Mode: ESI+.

dict(Spectrum="S1", PrecursorMz=617.0775, PrecursorCharge="1+", data=[(153.0182,10000,"C7H5O4+"),(277.0341,4426,"C13H9O7+"),(303.0133,2035),(127.0390,555,"C6H7O3+"),(275.0181,239),(109.0285,235)])
-> Ion formula C27H21O17+; adduct and structure open. Likely class: Tannins. tR 2.4 min.

dict(Spectrum="S2", PrecursorMz=550.2861, PrecursorCharge="1+", data=[(209.1537,10000,"C13H21O2+"),(191.1431,8813,"C13H19O+"),(109.0652,4998,"C7H9O+"),(135.0807,2314,"C9H11O+"),(239.0954,1450,"C15H13NO2+•"),(173.1328,1259,"C13H17+"),(85.0290,861,"C4H5O2+"),(109.1017,773,"C8H13+"),(145.0499,766,"C6H9O4+"),(337.9490,645),(337.9143,577),(127.0392,509,"C6H7O3+"),(153.0906,462,"C9H13O2+"),(225.0427,454),(299.0601,413),(123.0804,409,"C8H11O+"),(163.0593,391),(82.8770,341),(154.9108,339),(124.1220,319)])
-> C25H44NO12+; most likely C25H40O12 as [M+NH4]+. No structure assigned. tR 4.3 min.
Structure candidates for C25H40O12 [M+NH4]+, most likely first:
  CC(=O)C=CC1=C(C)CC(OC2OC(COC3OC(CO)C(O)C(O)C3O)C(O)C(O)C2O)CC1(C)C, p=0.16
  CC1=CC(=O)CC(C)(C)C1C=CC(C)OC1OC(COC2OC(CO)C(O)C(O)C2O)C(O)C(O)C1O, p=0.03
  none of these, p=0.81

dict(Spectrum="S3", PrecursorMz=535.1451, PrecursorCharge="1+", data=[(263.0914,10000,"C14H15O5+"),(365.1229,6079,"C18H21O8+"),(153.0182,5469,"C7H5O4+"),(287.0913,2426,"C16H15O5+"),(329.1022,2246,"C18H17O6+"),(535.1440,1943,"C25H27O13+ precursor"),(347.1126,1881,"C18H19O7+"),(245.0809,1837,"C14H13O4+"),(517.1356,1074,"C25H25O12+ (loss of H2O)"),(233.0812,1028,"C13H13O4+"),(383.1343,920,"C18H23O9+"),(311.0910,881,"C18H15O5+"),(317.1032,474,"C17H17O6+"),(499.1233,401,"C25H23O11+ (loss of 2 H2O)"),(301.1054,320),(259.0606,224),(221.0813,213),(293.1021,203),(151.1125,202)])
-> C25H27O13+; most likely C25H26O13 as [M+H]+. No structure assigned. tR 4.7 min.

dict(Spectrum="S4", PrecursorMz=553.1570, PrecursorCharge="1+", data=[(153.0182,10000,"C7H5O4+"),(263.0913,3384,"C14H15O5+"),(329.1017,2007,"C18H17O6+"),(297.0600,1970,"C13H13O8+"),(315.0705,1422,"C13H15O9+"),(347.1124,1410,"C18H19O7+"),(281.1019,1215,"C14H17O6+"),(171.0288,1154,"C7H7O5+"),(365.1229,1115,"C18H21O8+"),(517.1342,875,"C25H25O12+ (loss of 2 H2O)"),(287.0909,816,"C16H15O5+"),(221.1535,719,"C14H21O2+"),(195.0284,595,"C9H7O5+"),(205.1589,564,"C14H21O+"),(261.0381,500),(203.1426,396),(305.1014,385),(235.0597,367),(245.0805,333),(151.0390,330),(193.0496,306),(233.0805,302),(219.0285,297),(311.0909,294),(239.1639,286),(255.0497,263),(383.1338,239),(499.1222,233),(221.0810,231),(127.0389,218),(145.0495,209),(167.1067,204)])
-> C25H29O14+; most likely C25H28O14 as [M+H]+. No structure assigned. tR 4.7 min.

dict(Spectrum="S5", PrecursorMz=502.1188, PrecursorCharge="1+", data=[(153.0182,10000,"C7H5O4+"),(297.0602,2443,"C13H13O8+"),(171.0290,2030,"C7H7O5+"),(315.0706,1750,"C13H15O9+"),(97.0287,649,"C5H5O2+"),(127.0391,615,"C6H7O3+"),(81.0339,313),(145.0490,269,"C6H9O4+"),(166.0708,228),(458.8676,222)])
-> Level 2: [3,4,5-trihydroxy-6-(3,4,5-trihydroxybenzoyl)oxyoxan-2-yl]methyl 3,4,5-trihydroxybenzoate | C20H20O14 | [M+NH4]+ | O=C(OCC1OC(OC(=O)c2cc(O)c(O)c(O)c2)C(O)C(O)C1O)c1cc(O)c(O)c(O)c1 No standard was run, so an isomer is possible. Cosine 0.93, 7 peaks. tR 3.4 min.

dict(Spectrum="S6", PrecursorMz=481.1343, PrecursorCharge="1+", data=[(153.0182,10000,"C7H5O4+"),(319.0446,9858,"C15H11O8+"),(191.0702,7119,"C11H11O3+"),(209.0810,3948,"C11H13O4+"),(233.0806,3655,"C13H13O4+"),(275.0913,3574,"C15H15O5+"),(257.0809,2690,"C15H13O4+"),(171.0288,879,"C7H7O5+"),(85.0289,837,"C4H5O2+"),(97.0289,648,"C5H5O2+"),(245.0810,617,"C14H13O4+"),(179.0698,606,"C10H11O3+"),(255.0498,595,"C11H11O7+"),(297.0606,569,"C13H13O8+"),(91.0396,563,"C3H7O3+"),(127.0391,533,"C6H7O3+"),(61.0290,504,"C2H5O2+"),(203.0705,489,"C12H11O3+"),(293.1015,398),(103.0393,391),(167.0699,382),(205.0864,381),(229.0850,311),(191.8925,238),(149.0596,237),(122.9790,231),(261.0847,223)])
-> Best ion formula, uncertain: C22H25O12+. tR 4.4 min.

dict(Spectrum="S7", PrecursorMz=406.2072, PrecursorCharge="1+", data=[(227.1277,10000,"C12H19O4+"),(209.1172,7764,"C12H17O3+"),(85.0653,4822,"C5H9O+"),(191.1066,4521,"C12H15O2+"),(167.1066,1520,"C10H15O2+"),(149.0962,1165,"C10H13O+"),(131.0856,1024,"C10H11+"),(163.1118,687,"C11H15O+"),(85.0290,638,"C4H5O2+"),(145.1012,480,"C11H13+"),(111.0443,459,"C6H7O2+"),(145.0498,308,"C6H9O4+"),(71.0498,281,"C4H7O+"),(173.0964,280),(119.0857,255),(127.0390,228,"C6H7O3+"),(165.0912,222,"C10H13O2+")])
-> C18H28O9, seen as [M+NH4]+. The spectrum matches 12:4+3O fatty acyl hexoside, C(CC=CCC1C(=O)CCC1CC(=O)O)OC1OC(CO)C(O)C(O)C1O (MSI level 2). Isomers are not excluded. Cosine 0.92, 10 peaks. tR 3.9 min.

dict(Spectrum="S8", PrecursorMz=594.2240, PrecursorCharge="1+", data=[(163.0600,10000,"C6H11O5+"),(145.0496,8286,"C6H9O4+"),(127.0391,5610,"C6H7O3+"),(85.0289,5068,"C4H5O2+"),(90.0554,3718),(97.0288,2109,"C5H5O2+"),(91.0393,1685,"C3H7O3+"),(325.1127,1283,"C12H21O10+"),(61.0291,368),(73.0292,329),(115.0393,327),(103.0392,254),(69.0341,239),(109.0286,228),(271.0817,216)])
-> Ion formula C21H40NO18+; adduct and structure open. Likely class: Organooxygen compounds. tR 1.8 min.

dict(Spectrum="S9", PrecursorMz=617.0775, PrecursorCharge="1+", data=[(153.0182,10000,"C7H5O4+"),(277.0341,3174,"C13H9O7+"),(303.0133,1681),(127.0389,519,"C6H7O3+")])
-> Ion formula C27H21O17+; adduct and structure open. Likely class: Tannins. tR 2.0 min.

dict(Spectrum="S10", PrecursorMz=564.3593, PrecursorCharge="1+", data=[(89.0602,10000,"C4H9O2+"),(133.0860,7715,"C6H13O3+"),(177.1126,2522,"C8H17O4+"),(87.0447,1106,"C4H7O2+"),(337.9542,858),(337.9196,778),(131.0704,777,"C6H11O3+"),(547.3315,767,"C24H51O13+ (loss of NH3)"),(374.9274,527),(427.2816,515),(221.1364,506),(529.8247,481),(149.1875,475),(107.0716,431),(75.9834,424),(105.0081,414)])
-> Formula C24H50O13, ion [M+NH4]+. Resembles dodecaethylene glycol (C(COCCOCCOCCOCCO)OCCOCCOCCOCCOCCOCCOCCO) but not peak for peak; possibly an isomer. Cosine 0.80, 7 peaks. tR 4.2 min.

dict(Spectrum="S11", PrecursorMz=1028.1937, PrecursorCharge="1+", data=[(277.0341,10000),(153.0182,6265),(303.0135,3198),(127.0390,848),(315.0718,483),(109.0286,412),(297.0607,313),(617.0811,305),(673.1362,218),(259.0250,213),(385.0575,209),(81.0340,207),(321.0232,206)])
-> No annotation. tR 4.5 min.

dict(Spectrum="S12", PrecursorMz=534.2188, PrecursorCharge="1+", data=[(153.0183,10000,"C7H5O4+"),(315.0711,3413,"C13H15O9+"),(171.0288,2296,"C7H7O5+"),(297.0606,2140,"C13H13O8+"),(127.0393,757,"C6H7O3+"),(97.0288,407,"C5H5O2+"),(145.0484,321),(109.0287,271),(81.0342,218),(167.9269,203)])
-> Best ion formula, uncertain: C23H36NO13+. tR 4.1 min.

dict(Spectrum="S13", PrecursorMz=560.2339, PrecursorCharge="1+", data=[(153.0182,10000,"C7H5O4+"),(211.1328,8682,"C12H19O3+"),(315.0709,4167,"C13H15O9+"),(171.0289,2128,"C7H7O5+"),(193.1223,1686,"C12H17O2+"),(229.1434,1654,"C12H21O4+"),(297.0601,1032,"C13H13O8+"),(151.1116,905,"C10H15O+"),(133.1010,476,"C10H13+"),(127.0390,339),(175.1113,334),(155.0707,312),(145.0493,245),(85.0290,224),(109.0288,222)])
-> C25H38NO13+; most likely C25H34O13 as [M+NH4]+. No structure assigned. tR 4.4 min.

dict(Spectrum="S14", PrecursorMz=520.3330, PrecursorCharge="1+", data=[(89.0603,10000,"C4H9O2+ (piece *CCOCCO)"),(133.0861,8638,"C6H13O3+ (piece *CCOCCOCCO)"),(177.1122,2681,"C8H17O4+ (piece *CCOCCOCCOCCO)"),(503.3056,1368,"C22H47O12+ (loss of NH3)"),(87.0448,769,"C4H7O2+"),(221.1390,349,"C10H21O5+ (piece *CCOCCOCCOCCOCCO)"),(366.1805,330),(73.0654,283,"C4H9O+"),(89.0081,276),(57.0637,238),(50.9374,214)])
-> undecaethylene glycol, C22H46O12, [M+NH4]+, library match (level 2). SMILES O(CCOCCOCCO)CCOCCOCCOCCOCCOCCOCCOCCO. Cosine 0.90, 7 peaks. tR 4.1 min.

dict(Spectrum="S15", PrecursorMz=428.2128, PrecursorCharge="1+", data=[(117.0913,10000,"C6H13O2+"),(133.0496,2067,"C5H9O4+"),(115.0393,1886,"C5H7O3+"),(99.0809,1782,"C6H11O+"),(87.0446,701,"C4H7O2+"),(97.0288,649,"C5H5O2+"),(69.0342,410,"C4H5O+"),(85.0290,301),(150.0752,225)])
-> C17H34NO11+; most likely C17H30O11 as [M+NH4]+. No structure assigned. tR 3.3 min.

dict(Spectrum="S16", PrecursorMz=406.2439, PrecursorCharge="1+", data=[(227.1641,10000,"C13H23O3+"),(191.1431,3284,"C13H19O+"),(121.1014,2637,"C9H13+"),(209.1535,2605,"C13H21O2+"),(85.0288,532,"C4H5O2+"),(173.1324,524,"C13H17+"),(163.1481,407,"C12H19+"),(169.1225,331),(149.1324,330),(145.0499,317),(139.1116,277),(89.0604,254),(147.1168,245),(109.1018,242),(133.1015,214)])
-> C19H36NO8+; most likely C19H32O8 as [M+NH4]+. No structure assigned. tR 4.4 min.

dict(Spectrum="S17", PrecursorMz=432.2592, PrecursorCharge="1+", data=[(207.1380,10000,"C13H19O2+"),(149.0962,1471,"C10H13O+"),(189.1274,1147,"C13H17O+"),(123.0806,1140,"C8H11O+"),(113.0601,1051,"C6H9O2+"),(163.1113,964,"C11H15O+"),(225.1487,912,"C13H21O3+"),(161.1325,786,"C12H17+"),(95.0859,737,"C7H11+"),(135.1172,726,"C10H15+"),(165.1275,432,"C11H17O+"),(179.1432,365),(119.0856,351),(151.1483,310),(89.0606,237),(121.1018,233),(147.1165,214)])
-> C21H38NO8+; most likely C21H34O8 as [M+NH4]+. No structure assigned. tR 3.9 min.

dict(Spectrum="S18", PrecursorMz=465.1033, PrecursorCharge="1+", data=[(319.0447,10000,"C15H11O8+"),(85.0289,2695,"C4H5O2+"),(71.0498,2428,"C4H7O+"),(129.0547,903,"C6H9O3+"),(57.0343,207,"C3H5O+")])
-> Neutral formula C21H20O12 ([M+H]+); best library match Myricitrin, SMILES o1c(-c2cc(O)c(O)c(O)c2)c(OC2OC(C)C(O)C(O)C2O)c(=O)c2c(O)cc(O)cc12. Stereochemistry is not determined. tR 4.5 min.

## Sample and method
Source: Myrtus communis
Mass spectrometer: Orbitrap Fusion
Sample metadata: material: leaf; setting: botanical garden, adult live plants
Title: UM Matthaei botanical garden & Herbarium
Tags: Plant peptides
